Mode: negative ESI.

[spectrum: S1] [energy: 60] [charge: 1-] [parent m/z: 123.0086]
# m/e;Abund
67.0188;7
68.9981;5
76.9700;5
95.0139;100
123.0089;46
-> C6H3O3-; most likely C6H4O3 as [M-H]-. No structure assigned. Observed at 1.1 min.
Candidates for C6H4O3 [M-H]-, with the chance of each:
  11% O=C1C=CC(O)=CC1=O (in silico)
  3% cyclohex-4-ene-1,2,3-trione, O=C1C=CCC(=O)C1=O
  86% none of these
Peak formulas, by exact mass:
  67.0188 C4H3O- loss of C2O2
  68.9981 C3HO2- loss of C3H2O
  95.0139 C5H3O2- loss of CO
  123.0089 C6H3O3- precursor

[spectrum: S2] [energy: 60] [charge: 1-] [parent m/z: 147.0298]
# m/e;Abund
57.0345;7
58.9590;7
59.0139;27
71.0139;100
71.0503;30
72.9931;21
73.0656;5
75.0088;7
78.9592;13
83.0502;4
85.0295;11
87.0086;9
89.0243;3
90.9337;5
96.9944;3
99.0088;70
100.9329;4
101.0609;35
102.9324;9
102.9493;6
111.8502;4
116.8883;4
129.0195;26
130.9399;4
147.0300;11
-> Composition C5H7O5-; not identified further. Observed at 1.2 min.
Peak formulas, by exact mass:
  57.0345 C3H5O- loss of C2H2O4
  59.0139 C2H3O2- loss of C3H4O3
  71.0139 C3H3O2- loss of C2H4O3
  72.9931 C2HO3- loss of C3H6O2
  75.0088 C2H3O3- loss of C3H4O2
  85.0295 C4H5O2- loss of CH2O3
  87.0086 C3H3O3- loss of C2H4O2
  99.0088 C4H3O3- loss of CH4O2
  129.0195 C5H5O4- loss of H2O
  147.0300 C5H7O5- precursor

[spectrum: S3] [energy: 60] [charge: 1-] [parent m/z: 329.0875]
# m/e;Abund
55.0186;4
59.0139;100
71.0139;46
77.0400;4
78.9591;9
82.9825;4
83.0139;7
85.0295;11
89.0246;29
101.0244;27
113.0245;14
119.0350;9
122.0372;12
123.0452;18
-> C14H17O9-; most likely C14H18O9 as [M-H]-. No structure assigned. Likely class: Organooxygen compounds. Observed at 1.2 min.
Peak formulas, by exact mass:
  59.0139 C2H3O2-
  71.0139 C3H3O2-
  77.0400 C6H5-
  83.0139 C4H3O2-
  85.0295 C4H5O2-
  89.0246 C3H5O3-
  101.0244 C4H5O3-
  113.0245 C5H5O3-
  119.0350 C4H7O4-
  122.0372 C7H6O2-•
  123.0452 C7H7O2-

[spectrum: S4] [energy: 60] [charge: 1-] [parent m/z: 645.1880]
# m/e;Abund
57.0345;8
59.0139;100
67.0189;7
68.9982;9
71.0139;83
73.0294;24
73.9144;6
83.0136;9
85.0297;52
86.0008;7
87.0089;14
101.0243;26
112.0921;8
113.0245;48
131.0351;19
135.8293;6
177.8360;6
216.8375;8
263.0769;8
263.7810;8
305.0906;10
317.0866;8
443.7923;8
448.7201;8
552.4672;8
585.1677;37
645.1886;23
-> Tentative composition C24H37O20-. Observed at 1.2 min.
Peak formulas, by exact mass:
  57.0345 C3H5O-
  59.0139 C2H3O2-
  67.0189 C4H3O-
  68.9982 C3HO2-
  71.0139 C3H3O2-
  73.0294 C3H5O2-
  83.0136 C4H3O2-
  85.0297 C4H5O2-
  87.0089 C3H3O3-
  101.0243 C4H5O3-
  113.0245 C5H5O3-
  131.0351 C5H7O4-
  263.0769 C10H15O8-
  585.1677 C22H33O18- loss of C2H4O2
  645.1886 C24H37O20- precursor

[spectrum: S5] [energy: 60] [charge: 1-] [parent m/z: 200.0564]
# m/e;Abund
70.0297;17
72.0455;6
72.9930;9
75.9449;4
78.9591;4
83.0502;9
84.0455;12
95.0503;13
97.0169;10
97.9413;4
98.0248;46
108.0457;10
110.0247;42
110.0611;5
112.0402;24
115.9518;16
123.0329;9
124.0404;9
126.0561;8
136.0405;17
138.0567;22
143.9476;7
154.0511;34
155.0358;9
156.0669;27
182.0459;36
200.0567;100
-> Composition C8H10NO5-; not identified further. Observed at 1.2 min.
Peak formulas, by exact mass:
  70.0297 C3H4NO-
  72.0455 C3H6NO-
  72.9930 C2HO3-
  83.0502 C5H7O-
  84.0455 C4H6NO-
  95.0503 C6H7O-
  97.0169 C4H3NO2-•
  98.0248 C4H4NO2-
  108.0457 C6H6NO- loss of C2H4O4
  110.0247 C5H4NO2- loss of C3H6O3
  110.0611 C6H8NO- loss of C2H2O4
  112.0402 C5H6NO2- loss of C3H4O3
  123.0329 C6H5NO2-•
  124.0404 C6H6NO2- loss of C2H4O3
  126.0561 C6H8NO2- loss of C2H2O3
  136.0405 C7H6NO2- loss of CH2O2 + H2O
  138.0567 C7H8NO2- loss of CH2O3
  154.0511 C7H8NO3- loss of CH2O2
  155.0358 C7H7O4- loss of CH3NO
  156.0669 C7H10NO3- loss of CO2
  182.0459 C8H8NO4- loss of H2O
  200.0567 C8H10NO5- precursor

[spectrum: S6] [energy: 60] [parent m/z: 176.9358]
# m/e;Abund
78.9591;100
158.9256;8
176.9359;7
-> No confident match or formula. Observed at 1.3 min.

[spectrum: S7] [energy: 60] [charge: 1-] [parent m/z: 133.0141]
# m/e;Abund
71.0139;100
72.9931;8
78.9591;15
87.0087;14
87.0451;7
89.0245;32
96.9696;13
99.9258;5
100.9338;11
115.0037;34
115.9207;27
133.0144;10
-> Tentative: Malic acid (C4H6O5, [M-H]-), O=C(O)CC(O)C(=O)O, or a close isomer. Belongs to Organic acids and derivatives / Hydroxy acids and derivatives. Observed at 1.3 min.
Peak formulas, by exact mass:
  71.0139 C3H3O2- loss of CH2O3
  72.9931 C2HO3- loss of C2H4O2
  87.0087 C3H3O3- loss of CH2O2
  89.0245 C3H5O3- loss of CO2
  115.0037 C4H3O4- loss of H2O
  133.0144 C4H5O5- precursor

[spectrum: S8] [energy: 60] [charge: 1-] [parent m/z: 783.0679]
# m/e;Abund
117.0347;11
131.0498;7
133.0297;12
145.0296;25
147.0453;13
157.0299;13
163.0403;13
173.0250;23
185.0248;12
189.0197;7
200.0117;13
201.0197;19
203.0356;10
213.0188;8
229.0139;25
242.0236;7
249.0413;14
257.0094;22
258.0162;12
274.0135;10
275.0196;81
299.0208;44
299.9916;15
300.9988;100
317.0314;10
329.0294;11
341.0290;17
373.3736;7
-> Composition C34H23O22-; not identified further. Observed at 1.3 min.
Peak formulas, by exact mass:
  117.0347 C8H5O-
  131.0498 C9H7O-
  133.0297 C8H5O2-
  145.0296 C9H5O2-
  147.0453 C9H7O2-
  163.0403 C9H7O3-
  203.0356 C11H7O4-
  249.0413 C12H9O6-
  275.0196 C13H7O7-
  317.0314 C15H9O8-

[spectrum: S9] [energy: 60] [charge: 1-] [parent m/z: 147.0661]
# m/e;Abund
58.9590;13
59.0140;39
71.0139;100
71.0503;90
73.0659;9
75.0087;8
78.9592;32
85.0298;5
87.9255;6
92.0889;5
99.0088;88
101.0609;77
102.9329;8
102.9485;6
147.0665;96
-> Composition C6H11O4-; not identified further. Observed at 1.4 min.
Peak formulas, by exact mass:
  59.0140 C2H3O2- loss of C4H8O2
  71.0139 C3H3O2- loss of C3H8O2
  71.0503 C4H7O- loss of C2H4O3
  73.0659 C4H9O- loss of C2H2O3
  75.0087 C2H3O3- loss of C4H8O
  85.0298 C4H5O2- loss of C2H6O2
  99.0088 C4H3O3- loss of C2H8O
  101.0609 C5H9O2- loss of CH2O2
  147.0665 C6H11O4- precursor

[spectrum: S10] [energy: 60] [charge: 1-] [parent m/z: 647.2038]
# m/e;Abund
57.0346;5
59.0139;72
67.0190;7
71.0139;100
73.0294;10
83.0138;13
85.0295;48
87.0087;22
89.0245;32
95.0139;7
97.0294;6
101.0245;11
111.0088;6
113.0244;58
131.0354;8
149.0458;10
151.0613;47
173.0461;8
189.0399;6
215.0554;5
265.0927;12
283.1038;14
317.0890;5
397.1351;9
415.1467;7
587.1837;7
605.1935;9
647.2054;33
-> Composition C24H39O20-; not identified further. Observed at 1.4 min.
Peak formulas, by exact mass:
  57.0346 C3H5O-
  59.0139 C2H3O2-
  67.0190 C4H3O-
  71.0139 C3H3O2-
  73.0294 C3H5O2-
  83.0138 C4H3O2-
  85.0295 C4H5O2-
  87.0087 C3H3O3-
  89.0245 C3H5O3-
  95.0139 C5H3O2-
  97.0294 C5H5O2-
  101.0245 C4H5O3-
  111.0088 C5H3O3-
  113.0244 C5H5O3-
  131.0354 C5H7O4-
  149.0458 C5H9O5-
  151.0613 C5H11O5-
  173.0461 C7H9O5-
  189.0399 C7H9O6-
  215.0554 C9H11O6-
  265.0927 C10H17O8-
  283.1038 C10H19O9-
  397.1351 C15H25O12-
  415.1467 C15H27O13-
  587.1837 C22H35O18- loss of C2H4O2
  605.1935 C22H37O19- loss of C2H2O
  647.2054 C24H39O20- precursor

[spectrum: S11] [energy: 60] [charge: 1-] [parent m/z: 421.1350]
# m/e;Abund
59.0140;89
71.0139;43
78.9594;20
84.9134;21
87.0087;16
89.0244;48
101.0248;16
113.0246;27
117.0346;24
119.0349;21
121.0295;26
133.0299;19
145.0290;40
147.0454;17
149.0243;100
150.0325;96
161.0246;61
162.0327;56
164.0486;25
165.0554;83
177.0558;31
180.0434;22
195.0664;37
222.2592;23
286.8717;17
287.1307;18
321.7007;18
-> Composition C17H25O12-; not identified further. Observed at 1.4 min.
Peak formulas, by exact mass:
  59.0140 C2H3O2-
  71.0139 C3H3O2-
  87.0087 C3H3O3-
  89.0244 C3H5O3-
  101.0248 C4H5O3-
  113.0246 C5H5O3-
  117.0346 C8H5O-
  119.0349 C4H7O4-
  121.0295 C7H5O2-
  133.0299 C8H5O2-
  145.0290 C9H5O2-
  147.0454 C9H7O2-
  149.0243 C8H5O3-
  150.0325 C8H6O3-•
  161.0246 C9H5O3-
  162.0327 C9H6O3-•
  164.0486 C9H8O3-•
  165.0554 C9H9O3-
  177.0558 C10H9O3-
  180.0434 C9H8O4-•
  195.0664 C10H11O4-

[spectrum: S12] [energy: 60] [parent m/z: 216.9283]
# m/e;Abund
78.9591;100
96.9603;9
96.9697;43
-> No confident match or formula. Observed at 1.5 min.

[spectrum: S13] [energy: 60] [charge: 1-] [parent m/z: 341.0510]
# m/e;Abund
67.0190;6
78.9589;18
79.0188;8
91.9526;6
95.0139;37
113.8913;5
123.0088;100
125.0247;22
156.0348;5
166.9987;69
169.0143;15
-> C14H13O10-; most likely C14H14O10 as [M-H]-. No structure assigned. Observed at 1.5 min.
Peak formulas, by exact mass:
  67.0190 C4H3O-
  79.0188 C5H3O-
  95.0139 C5H3O2-
  125.0247 C6H5O3-
  169.0143 C7H5O5-

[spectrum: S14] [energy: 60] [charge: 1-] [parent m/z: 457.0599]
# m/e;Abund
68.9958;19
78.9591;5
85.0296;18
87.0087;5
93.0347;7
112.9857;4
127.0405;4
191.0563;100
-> Composition C16H16F3O12-; not identified further. Likely class: Organooxygen compounds. This ion alone may not settle the call. Observed at 1.5 min.
Peak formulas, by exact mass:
  68.9958 CF3-
  85.0296 C4H5O2-
  87.0087 C3H3O3-
  93.0347 C6H5O-
  191.0563 C7H11O6-

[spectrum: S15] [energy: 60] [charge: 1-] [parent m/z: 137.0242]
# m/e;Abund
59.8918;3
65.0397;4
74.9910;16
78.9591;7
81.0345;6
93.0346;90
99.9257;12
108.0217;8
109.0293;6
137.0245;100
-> Composition C7H5O3-; not identified further. Likely class: Benzene and substituted derivatives. Observed at 1.5 min.
Peak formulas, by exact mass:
  65.0397 C5H5- loss of C2O3
  81.0345 C5H5O- loss of C2O2
  93.0346 C6H5O- loss of CO2
  109.0293 C6H5O2- loss of CO
  137.0245 C7H5O3- precursor

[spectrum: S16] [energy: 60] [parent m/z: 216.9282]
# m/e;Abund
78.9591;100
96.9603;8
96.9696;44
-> Unassigned. Observed at 1.6 min.

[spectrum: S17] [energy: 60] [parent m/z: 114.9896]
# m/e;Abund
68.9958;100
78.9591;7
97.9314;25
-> No confident match or formula. Observed at 1.7 min.

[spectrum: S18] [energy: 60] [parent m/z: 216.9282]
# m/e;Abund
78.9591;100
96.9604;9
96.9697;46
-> Unknown. Observed at 1.8 min.

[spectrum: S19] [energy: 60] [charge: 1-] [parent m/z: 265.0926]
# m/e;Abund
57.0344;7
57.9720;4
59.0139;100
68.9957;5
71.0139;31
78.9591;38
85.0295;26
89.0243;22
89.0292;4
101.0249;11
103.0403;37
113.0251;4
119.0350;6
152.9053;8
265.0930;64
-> C10H17O8-; most likely C10H18O8 as [M-H]-. No structure assigned. Likely class: Organooxygen compounds. Observed at 1.8 min.
Candidates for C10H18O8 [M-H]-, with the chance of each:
  23% CC(C)(OC1OC(CO)C(O)C(O)C1O)C(=O)O
  77% none of these
Peak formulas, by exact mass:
  57.0344 C3H5O-
  59.0139 C2H3O2-
  71.0139 C3H3O2-
  85.0295 C4H5O2-
  89.0243 C3H5O3-
  101.0249 C4H5O3-
  103.0403 C4H7O3-
  113.0251 C5H5O3-
  119.0350 C4H7O4-
  265.0930 C10H17O8- precursor

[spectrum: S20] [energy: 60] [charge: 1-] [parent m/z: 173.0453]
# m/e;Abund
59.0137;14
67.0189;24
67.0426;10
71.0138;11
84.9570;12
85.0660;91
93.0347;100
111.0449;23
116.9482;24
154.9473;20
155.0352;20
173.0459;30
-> Composition C7H9O5-; not identified further. Observed at 1.8 min.
Peak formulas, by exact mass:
  59.0137 C2H3O2-
  67.0189 C4H3O-
  71.0138 C3H3O2-
  85.0660 C5H9O- loss of C2O4
  93.0347 C6H5O- loss of CH4O4
  111.0449 C6H7O2- loss of CH2O3
  155.0352 C7H7O4- loss of H2O
  173.0459 C7H9O5- precursor

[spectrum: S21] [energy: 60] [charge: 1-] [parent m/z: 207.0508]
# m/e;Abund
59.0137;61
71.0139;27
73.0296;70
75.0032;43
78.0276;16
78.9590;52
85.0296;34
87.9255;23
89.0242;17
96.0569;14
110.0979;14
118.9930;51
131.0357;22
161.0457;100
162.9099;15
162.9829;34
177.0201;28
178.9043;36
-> Composition C7H11O7-; not identified further. Observed at 1.9 min.
Peak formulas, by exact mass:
  59.0137 C2H3O2-
  71.0139 C3H3O2-
  73.0296 C3H5O2-
  85.0296 C4H5O2-
  89.0242 C3H5O3-
  131.0357 C5H7O4- loss of C2H4O3
  161.0457 C6H9O5- loss of CH2O2

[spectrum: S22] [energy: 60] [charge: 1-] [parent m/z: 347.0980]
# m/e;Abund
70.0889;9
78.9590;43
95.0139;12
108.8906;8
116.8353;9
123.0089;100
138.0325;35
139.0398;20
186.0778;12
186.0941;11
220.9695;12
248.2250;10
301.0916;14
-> Composition C14H19O10-; not identified further. This ion alone may not settle the call. Observed at 1.9 min.
Peak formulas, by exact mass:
  95.0139 C5H3O2-
  138.0325 C7H6O3-•
  139.0398 C7H7O3-

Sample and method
Instrument: Thermo Q Exactive Orbitrap
Method: negative mode
Run type: pooled QC
Sample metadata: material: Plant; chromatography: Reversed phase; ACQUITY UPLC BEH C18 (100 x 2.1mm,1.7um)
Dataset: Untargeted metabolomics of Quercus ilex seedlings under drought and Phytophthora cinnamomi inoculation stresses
